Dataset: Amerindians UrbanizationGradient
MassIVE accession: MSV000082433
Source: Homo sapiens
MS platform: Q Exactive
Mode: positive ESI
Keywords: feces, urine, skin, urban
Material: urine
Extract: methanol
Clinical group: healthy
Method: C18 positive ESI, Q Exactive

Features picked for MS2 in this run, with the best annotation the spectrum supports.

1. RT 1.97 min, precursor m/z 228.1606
(56.050 m/z, 16) "C3H6N+ (C9H16O3 lost)",(67.055 m/z, 10) "C5H7+ (C7H15NO3 lost)",(79.055 m/z, 8) "C6H7+ (C6H15NO3 lost)",(81.070 m/z, 11) "C6H9+ (C6H13NO3 lost)",(82.065 m/z, 17) "C5H8N+ (C7H14O3 lost)",(84.045 m/z, 20) "C4H6NO+ (C8H16O2 lost)",(91.054 m/z, 11) "C7H7+ (C5H15NO3 lost)",(93.070 m/z, 10) "C7H9+ (C5H13NO3 lost)"
(94.065 m/z, 23) "C6H8N+ (C6H14O3 lost)",(95.049 m/z, 8) "C6H7O+ (C6H15NO2 lost)",(105.070 m/z, 11) "C8H9+ (C4H13NO3 lost)",(130.050 m/z, 37) "C5H8NO3+ (C7H14 lost)",(133.101 m/z, 15) "C10H13+ (C2H9NO3 lost)",(135.117 m/z, 9) "C10H15+ (C2H7NO3 lost)",(147.117 m/z, 11) "C11H15+ (CH7NO3 lost)",(164.144 m/z, 11) "C11H18N+ (CH2O2 + H2O lost)"
(175.112 m/z, 9) "C12H15O+ (2 H2O + NH3 lost)",(180.139 m/z, 14) "C11H18NO+ (CH4O2 lost)",(192.139 m/z, 53) "C12H18NO+ (2 H2O lost)",(198.149 m/z, 26) "C11H20NO2+ (CH2O lost)",(210.149 m/z, 100) "C12H20NO2+ (H2O lost)",(228.160 m/z, 62) "C12H22NO3+ (precursor)"
-> Composition C12H22NO3+; not identified further.

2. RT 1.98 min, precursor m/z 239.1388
(82.065 m/z, 12) "C5H8N+ (C7H11NO3 lost)",(84.081 m/z, 32) "C5H10N+ (C7H9NO3 lost)",(130.086 m/z, 18) "C6H12NO2+ (C6H7NO lost)",(134.097 m/z, 100) "C9H12N+ (C3H7NO3 lost)",(135.100 m/z, 3),(148.112 m/z, 49) "C10H14N+ (C2H5NO3 lost)",(149.116 m/z, 2),(151.123 m/z, 2)
(158.097 m/z, 5) "C11H12N+ (CH7NO3 lost)",(166.123 m/z, 7) "C10H16NO+ (C2H3NO2 lost)",(175.123 m/z, 89) "C11H15N2+ (CH2O2 + H2O lost)",(176.107 m/z, 11) "C11H14NO+ (CH5NO2 lost)",(176.126 m/z, 4),(193.134 m/z, 16) "C11H17N2O+ (CH2O2 lost)",(197.129 m/z, 43) "C10H17N2O2+ (C2H2O lost)",(211.144 m/z, 58) "C11H19N2O2+ (CO lost)"
(212.148 m/z, 2),(221.129 m/z, 7) "C12H17N2O2+ (H2O lost)",(239.139 m/z, 27) "C12H19N2O3+ (precursor)"
-> Ion formula probably C12H19N2O3+.

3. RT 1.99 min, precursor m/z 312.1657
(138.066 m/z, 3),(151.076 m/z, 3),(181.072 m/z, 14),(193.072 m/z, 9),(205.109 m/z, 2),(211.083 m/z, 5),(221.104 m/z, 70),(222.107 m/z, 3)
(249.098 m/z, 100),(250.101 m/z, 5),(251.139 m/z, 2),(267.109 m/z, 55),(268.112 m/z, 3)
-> No annotation.

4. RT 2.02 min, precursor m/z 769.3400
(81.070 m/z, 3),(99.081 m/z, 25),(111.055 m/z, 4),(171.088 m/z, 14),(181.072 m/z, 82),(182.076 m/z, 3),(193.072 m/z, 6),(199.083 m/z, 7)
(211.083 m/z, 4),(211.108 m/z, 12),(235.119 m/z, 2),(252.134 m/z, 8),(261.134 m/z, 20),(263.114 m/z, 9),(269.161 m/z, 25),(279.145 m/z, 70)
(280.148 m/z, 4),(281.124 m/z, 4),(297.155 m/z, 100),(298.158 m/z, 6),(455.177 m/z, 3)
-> Unknown.

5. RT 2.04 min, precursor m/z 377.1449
(57.034 m/z, 7) "C3H5O+",(61.029 m/z, 3) "C2H5O2+",(69.034 m/z, 12) "C4H5O+",(70.065 m/z, 4),(71.013 m/z, 3) "C3H3O2+",(71.050 m/z, 4) "C4H7O+",(73.029 m/z, 3) "C3H5O2+",(75.044 m/z, 3) "C3H7O2+"
(81.034 m/z, 4) "C5H5O+",(99.044 m/z, 10) "C5H7O2+",(165.091 m/z, 3),(172.087 m/z, 8) "C10H10N3+",(181.072 m/z, 2),(200.084 m/z, 3),(216.077 m/z, 6) "C11H10N3O2+ (C6H11NO4 lost)",(243.088 m/z, 100)
(244.092 m/z, 5),(359.136 m/z, 5) "C17H19N4O5+ (H2O lost)",(377.146 m/z, 90) "C17H21N4O6+ (precursor)"
-> Riboflavin, C17H20N4O6, [M+H]+, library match (level 2). SMILES c1(C)cc2nc3c(O)nc(=O)nc-3n(CC(O)C(O)C(O)CO)c2cc1C
